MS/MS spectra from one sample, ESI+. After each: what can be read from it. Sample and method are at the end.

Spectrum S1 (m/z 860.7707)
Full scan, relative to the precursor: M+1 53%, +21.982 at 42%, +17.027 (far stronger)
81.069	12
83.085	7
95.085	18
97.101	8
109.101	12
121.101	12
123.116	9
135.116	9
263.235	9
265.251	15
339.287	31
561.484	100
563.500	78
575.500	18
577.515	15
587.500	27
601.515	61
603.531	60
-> Level 3: TG 51:3 | C54H98O6 | [M+NH4]+. Retention time: 903 s. Collision energy 27.
Annotated peaks: 81.069 C6H9+; 83.085 C6H11+; 95.085 C7H11+; 97.101 C7H13+; 109.101 C8H13+; 121.101 C9H13+; 123.116 C9H15+; 135.116 C10H15+; 263.235 C18H31O+; 265.251 C18H33O+; 339.287 C21H39O3+; 561.484 C36H65O4+; 563.500 C36H67O4+; 575.500 C37H67O4+; 577.515 C37H69O4+; 587.500 C38H67O4+; 601.515 C39H69O4+; 603.531 C39H71O4+

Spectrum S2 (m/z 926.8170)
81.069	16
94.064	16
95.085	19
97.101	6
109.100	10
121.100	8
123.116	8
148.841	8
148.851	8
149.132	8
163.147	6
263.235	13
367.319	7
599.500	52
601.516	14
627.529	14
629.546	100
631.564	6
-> Lipid: TG 56:5 (C59H104O6, [M+NH4]+). Retention time: 907 s. Collision energy 27.
Annotated peaks: 81.069 C6H9+; 94.064 C6H8N+; 95.085 C7H11+; 97.101 C7H13+; 109.100 C8H13+; 121.100 C9H13+; 123.116 C9H15+; 149.132 C11H17+; 163.147 C12H19+; 263.235 C18H31O+; 367.319 C23H43O3+; 599.500 C39H67O4+; 601.516 C39H69O4+; 627.529 C41H71O4+; 629.546 C41H73O4+; 631.564 C41H75O4+

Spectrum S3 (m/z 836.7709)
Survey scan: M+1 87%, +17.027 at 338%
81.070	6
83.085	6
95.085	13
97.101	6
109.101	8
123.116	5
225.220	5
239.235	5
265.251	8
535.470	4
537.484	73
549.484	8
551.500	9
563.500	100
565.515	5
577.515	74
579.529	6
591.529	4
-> [M+NH4]+ of TG 49:1, C52H98O6 (rule-based lipid annotation). Retention time: 908 s. Collision energy 27.
Annotated peaks: 81.070 C6H9+; 83.085 C6H11+; 95.085 C7H11+; 97.101 C7H13+; 109.101 C8H13+; 123.116 C9H15+; 225.220 C15H29O+; 239.235 C16H31O+; 265.251 C18H33O+; 537.484 C34H65O4+; 549.484 C35H65O4+; 551.500 C35H67O4+; 563.500 C36H67O4+; 565.515 C36H69O4+; 577.515 C37H69O4+; 579.529 C37H71O4+

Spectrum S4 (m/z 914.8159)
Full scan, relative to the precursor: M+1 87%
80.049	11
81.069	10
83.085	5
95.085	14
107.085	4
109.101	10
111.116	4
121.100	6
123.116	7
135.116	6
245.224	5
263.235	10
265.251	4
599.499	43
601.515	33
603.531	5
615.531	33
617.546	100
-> Lipid: TG 55:4 (C58H104O6, [M+NH4]+). Retention time: 908 s. Collision energy 27.
Annotated peaks: 80.049 C5H6N+; 81.069 C6H9+; 83.085 C6H11+; 95.085 C7H11+; 109.101 C8H13+; 121.100 C9H13+; 123.116 C9H15+; 135.116 C10H15+; 245.224 C18H29+; 263.235 C18H31O+; 265.251 C18H33O+; 599.499 C39H67O4+; 601.515 C39H69O4+; 603.531 C39H71O4+; 615.531 C40H71O4+; 617.546 C40H73O4+

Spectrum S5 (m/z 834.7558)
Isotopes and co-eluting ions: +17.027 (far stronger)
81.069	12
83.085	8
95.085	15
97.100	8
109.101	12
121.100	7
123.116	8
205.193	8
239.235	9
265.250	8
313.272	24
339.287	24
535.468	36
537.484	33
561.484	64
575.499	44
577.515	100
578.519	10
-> [M+NH4]+ of TG 49:2, C52H96O6 (rule-based lipid annotation). Retention time: 908 s. Collision energy 27.
Annotated peaks: 81.069 C6H9+; 83.085 C6H11+; 95.085 C7H11+; 97.100 C7H13+; 109.101 C8H13+; 121.100 C9H13+; 123.116 C9H15+; 205.193 C15H25+; 239.235 C16H31O+; 265.250 C18H33O+; 313.272 C19H37O3+; 339.287 C21H39O3+; 535.468 C34H63O4+; 537.484 C34H65O4+; 561.484 C36H65O4+; 575.499 C37H67O4+; 577.515 C37H69O4+

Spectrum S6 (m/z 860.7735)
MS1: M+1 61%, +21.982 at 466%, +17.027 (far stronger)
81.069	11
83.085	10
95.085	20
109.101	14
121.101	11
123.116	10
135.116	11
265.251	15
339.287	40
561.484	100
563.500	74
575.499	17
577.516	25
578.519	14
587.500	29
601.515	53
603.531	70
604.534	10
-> triacylglycerol; TG 51:3; C54H98O6; [M+NH4]+. Retention time: 910 s. Collision energy 27.
Annotated peaks: 81.069 C6H9+; 83.085 C6H11+; 95.085 C7H11+; 109.101 C8H13+; 121.101 C9H13+; 123.116 C9H15+; 135.116 C10H15+; 265.251 C18H33O+; 339.287 C21H39O3+; 561.484 C36H65O4+; 563.500 C36H67O4+; 575.499 C37H67O4+; 577.516 C37H69O4+; 587.500 C38H67O4+; 601.515 C39H69O4+; 603.531 C39H71O4+

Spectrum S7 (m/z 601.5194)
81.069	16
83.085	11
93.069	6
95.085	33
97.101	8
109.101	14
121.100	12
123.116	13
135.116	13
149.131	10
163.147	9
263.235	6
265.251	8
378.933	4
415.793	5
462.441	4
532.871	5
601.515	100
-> Likely formula C39H70O5 ([M+H-H2O]+, ion C39H69O4+). Likely class: Glycerolipids. Retention time: 910 s. Collision energy 27.
Annotated peaks: 81.069 C6H9+; 83.085 C6H11+; 93.069 C7H9+; 95.085 C7H11+; 97.101 C7H13+; 109.101 C8H13+; 121.100 C9H13+; 123.116 C9H15+; 135.116 C10H15+; 149.131 C11H17+; 163.147 C12H19+; 263.235 C18H31O+; 265.251 C18H33O+; 601.515 C39H69O4+ precursor

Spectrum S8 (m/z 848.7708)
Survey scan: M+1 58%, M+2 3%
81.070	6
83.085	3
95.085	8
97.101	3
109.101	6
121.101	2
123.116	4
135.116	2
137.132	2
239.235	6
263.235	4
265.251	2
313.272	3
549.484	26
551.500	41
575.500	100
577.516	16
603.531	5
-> triacylglycerol; TG 50:2; C53H98O6; [M+NH4]+. Retention time: 913 s. Collision energy 27.
Annotated peaks: 81.070 C6H9+; 95.085 C7H11+; 109.101 C8H13+; 123.116 C9H15+; 239.235 C16H31O+; 549.484 C35H65O4+; 551.500 C35H67O4+; 575.500 C37H67O4+; 577.516 C37H69O4+; 603.531 C39H71O4+

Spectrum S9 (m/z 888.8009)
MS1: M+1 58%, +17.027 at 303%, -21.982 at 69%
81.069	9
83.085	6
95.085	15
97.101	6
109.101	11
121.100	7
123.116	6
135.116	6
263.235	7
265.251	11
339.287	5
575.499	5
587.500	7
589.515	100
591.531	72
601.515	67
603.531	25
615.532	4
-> [M+NH4]+ of TG 53:3, C56H102O6 (rule-based lipid annotation). Retention time: 913 s. Collision energy 27.
Annotated peaks: 81.069 C6H9+; 83.085 C6H11+; 95.085 C7H11+; 97.101 C7H13+; 109.101 C8H13+; 121.100 C9H13+; 123.116 C9H15+; 135.116 C10H15+; 263.235 C18H31O+; 265.251 C18H33O+; 339.287 C21H39O3+; 575.499 C37H67O4+; 587.500 C38H67O4+; 589.515 C38H69O4+; 591.531 C38H71O4+; 601.515 C39H69O4+; 603.531 C39H71O4+

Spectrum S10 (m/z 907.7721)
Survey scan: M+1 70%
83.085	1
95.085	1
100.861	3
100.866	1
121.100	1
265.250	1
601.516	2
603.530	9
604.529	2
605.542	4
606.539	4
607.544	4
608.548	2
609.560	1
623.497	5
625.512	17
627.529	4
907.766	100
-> Likely formula C57H104O6 ([M+Na]+, ion C57H104NaO6+). Likely class: Glycerolipids. Retention time: 913 s. Collision energy 27.
Annotated peaks: 83.085 C6H11+; 95.085 C7H11+; 121.100 C9H13+; 265.250 C18H33O+; 605.542 C37H74NaO4+; 607.544 C42H71O2+; 609.560 C42H73O2+; 623.497 C39H68NaO4+; 625.512 C39H70NaO4+; 907.766 C57H104NaO6+ precursor

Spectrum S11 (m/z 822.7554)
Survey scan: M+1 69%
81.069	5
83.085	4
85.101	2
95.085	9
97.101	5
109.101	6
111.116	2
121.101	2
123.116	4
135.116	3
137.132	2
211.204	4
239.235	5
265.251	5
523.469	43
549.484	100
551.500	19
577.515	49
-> [M+NH4]+ of TG 48:1, C51H96O6 (rule-based lipid annotation). Retention time: 914 s. Collision energy 27.
Annotated peaks: 81.069 C6H9+; 95.085 C7H11+; 97.101 C7H13+; 109.101 C8H13+; 239.235 C16H31O+; 265.251 C18H33O+; 523.469 C33H63O4+; 549.484 C35H65O4+; 551.500 C35H67O4+; 577.515 C37H69O4+

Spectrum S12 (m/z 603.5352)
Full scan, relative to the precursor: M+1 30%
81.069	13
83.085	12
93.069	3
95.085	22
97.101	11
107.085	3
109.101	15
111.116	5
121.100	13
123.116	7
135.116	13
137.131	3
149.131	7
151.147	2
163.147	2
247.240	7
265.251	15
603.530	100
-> Composition C39H71O4+; not identified further. Likely class: Glycerolipids. Retention time: 914 s. Collision energy 27.
Annotated peaks: 81.069 C6H9+; 83.085 C6H11+; 93.069 C7H9+; 95.085 C7H11+; 97.101 C7H13+; 107.085 C8H11+; 109.101 C8H13+; 111.116 C8H15+; 121.100 C9H13+; 123.116 C9H15+; 135.116 C10H15+; 137.131 C10H17+; 149.131 C11H17+; 151.147 C11H19+; 163.147 C12H19+; 247.240 C18H31+; 265.251 C18H33O+; 603.530 C39H71O4+ precursor

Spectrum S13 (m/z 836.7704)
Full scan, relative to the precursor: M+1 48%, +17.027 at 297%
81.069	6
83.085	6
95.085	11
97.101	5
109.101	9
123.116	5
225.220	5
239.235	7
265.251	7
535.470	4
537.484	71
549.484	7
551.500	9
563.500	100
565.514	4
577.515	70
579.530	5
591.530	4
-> Level 3: TG 49:1 | C52H98O6 | [M+NH4]+. Only the total of carbons and double bonds is known. Retention time: 915 s. Collision energy 27.
Annotated peaks: 81.069 C6H9+; 83.085 C6H11+; 95.085 C7H11+; 97.101 C7H13+; 109.101 C8H13+; 123.116 C9H15+; 225.220 C15H29O+; 239.235 C16H31O+; 265.251 C18H33O+; 537.484 C34H65O4+; 549.484 C35H65O4+; 551.500 C35H67O4+; 563.500 C36H67O4+; 577.515 C37H69O4+; 579.530 C37H71O4+; 591.530 C38H71O4+

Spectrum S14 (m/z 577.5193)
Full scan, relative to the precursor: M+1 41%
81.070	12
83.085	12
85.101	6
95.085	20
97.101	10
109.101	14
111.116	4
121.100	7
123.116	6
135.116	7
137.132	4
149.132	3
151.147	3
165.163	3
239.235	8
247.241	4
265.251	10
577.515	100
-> Composition C37H69O4+; not identified further. Likely class: Glycerolipids. Retention time: 915 s. Collision energy 27.
Annotated peaks: 81.070 C6H9+; 83.085 C6H11+; 85.101 C6H13+; 95.085 C7H11+; 97.101 C7H13+; 109.101 C8H13+; 111.116 C8H15+; 121.100 C9H13+; 123.116 C9H15+; 135.116 C10H15+; 137.132 C10H17+; 149.132 C11H17+; 151.147 C11H19+; 165.163 C12H21+; 239.235 C16H31O+; 247.241 C18H31+; 265.251 C18H33O+; 577.515 C37H69O4+ precursor

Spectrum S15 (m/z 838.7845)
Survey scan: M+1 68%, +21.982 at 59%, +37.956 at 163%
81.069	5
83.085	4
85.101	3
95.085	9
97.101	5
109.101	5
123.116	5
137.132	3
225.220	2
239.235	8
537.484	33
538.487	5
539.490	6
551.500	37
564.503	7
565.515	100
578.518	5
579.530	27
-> [M+NH4]+ of TG 49:0, C52H100O6 (rule-based lipid annotation). Retention time: 916 s. Collision energy 27.
Annotated peaks: 81.069 C6H9+; 83.085 C6H11+; 95.085 C7H11+; 97.101 C7H13+; 109.101 C8H13+; 123.116 C9H15+; 239.235 C16H31O+; 537.484 C34H65O4+; 551.500 C35H67O4+; 565.515 C36H69O4+; 579.530 C37H71O4+

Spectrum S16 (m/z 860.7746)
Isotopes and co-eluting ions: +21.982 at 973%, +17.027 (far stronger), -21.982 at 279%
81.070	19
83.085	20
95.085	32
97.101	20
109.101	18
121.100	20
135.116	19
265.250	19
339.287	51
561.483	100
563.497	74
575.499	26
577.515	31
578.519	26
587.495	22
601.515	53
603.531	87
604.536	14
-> [M+NH4]+ of TG 51:3, C54H98O6 (rule-based lipid annotation). Retention time: 917 s. Collision energy 27.
Annotated peaks: 81.070 C6H9+; 83.085 C6H11+; 95.085 C7H11+; 97.101 C7H13+; 109.101 C8H13+; 121.100 C9H13+; 135.116 C10H15+; 265.250 C18H33O+; 339.287 C21H39O3+; 561.483 C36H65O4+; 575.499 C37H67O4+; 577.515 C37H69O4+; 601.515 C39H69O4+; 603.531 C39H71O4+

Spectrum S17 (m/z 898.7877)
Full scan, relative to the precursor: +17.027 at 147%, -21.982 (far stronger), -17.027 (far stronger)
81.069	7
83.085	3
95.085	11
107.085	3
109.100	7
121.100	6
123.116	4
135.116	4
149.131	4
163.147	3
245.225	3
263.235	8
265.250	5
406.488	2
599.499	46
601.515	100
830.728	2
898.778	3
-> Likely formula C57H100O6 ([M+NH4]+, ion C57H104NO6+). Likely class: Glycerolipids. Retention time: 917 s. Collision energy 27.
Annotated peaks: 81.069 C6H9+; 95.085 C7H11+; 109.100 C8H13+; 121.100 C9H13+; 149.131 C11H17+; 263.235 C18H31O+; 265.250 C18H33O+; 599.499 C39H67O4+; 601.515 C39H69O4+; 898.778 C57H104NO6+ precursor

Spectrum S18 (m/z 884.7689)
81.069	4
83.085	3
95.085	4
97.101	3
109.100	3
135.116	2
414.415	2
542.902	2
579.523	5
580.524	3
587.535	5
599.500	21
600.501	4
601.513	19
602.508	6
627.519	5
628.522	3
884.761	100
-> Composition C56H102NO6+; not identified further. Likely class: Glycerolipids. Retention time: 917 s. Collision energy 27.
Annotated peaks: 81.069 C6H9+; 83.085 C6H11+; 95.085 C7H11+; 97.101 C7H13+; 109.100 C8H13+; 135.116 C10H15+; 587.535 C39H71O3+; 599.500 C39H67O4+; 602.508 C38H68NO4+; 627.519 C40H69NO4+•; 884.761 C56H102NO6+ precursor

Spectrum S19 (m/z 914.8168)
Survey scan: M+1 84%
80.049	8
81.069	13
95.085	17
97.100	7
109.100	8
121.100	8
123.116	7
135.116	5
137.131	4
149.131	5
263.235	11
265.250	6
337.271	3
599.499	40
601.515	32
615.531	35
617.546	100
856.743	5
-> Lipid: TG 55:4 (C58H104O6, [M+NH4]+). Retention time: 917 s. Collision energy 27.
Annotated peaks: 80.049 C5H6N+; 81.069 C6H9+; 95.085 C7H11+; 97.100 C7H13+; 109.100 C8H13+; 121.100 C9H13+; 123.116 C9H15+; 135.116 C10H15+; 149.131 C11H17+; 263.235 C18H31O+; 265.250 C18H33O+; 599.499 C39H67O4+; 601.515 C39H69O4+; 615.531 C40H71O4+; 617.546 C40H73O4+

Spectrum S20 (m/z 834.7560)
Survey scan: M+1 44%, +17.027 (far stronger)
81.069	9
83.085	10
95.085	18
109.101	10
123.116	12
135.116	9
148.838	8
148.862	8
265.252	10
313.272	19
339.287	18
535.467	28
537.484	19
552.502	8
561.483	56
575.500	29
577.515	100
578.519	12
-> Level 3: TG 49:2 | C52H96O6 | [M+NH4]+. Retention time: 917 s. Collision energy 27.
Annotated peaks: 81.069 C6H9+; 83.085 C6H11+; 95.085 C7H11+; 109.101 C8H13+; 123.116 C9H15+; 135.116 C10H15+; 265.252 C18H33O+; 313.272 C19H37O3+; 339.287 C21H39O3+; 535.467 C34H63O4+; 537.484 C34H65O4+; 561.483 C36H65O4+; 575.500 C37H67O4+; 577.515 C37H69O4+

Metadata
Species: Helicoverpa armigera
Instrument: Thermo Fusion Tribrid Orbitrap
Sample metadata: time: late response (48 h); method: positive mode; treatment: artificial diet (control); medium: artificial diet; material: whole larvae; sample source: Late
Study: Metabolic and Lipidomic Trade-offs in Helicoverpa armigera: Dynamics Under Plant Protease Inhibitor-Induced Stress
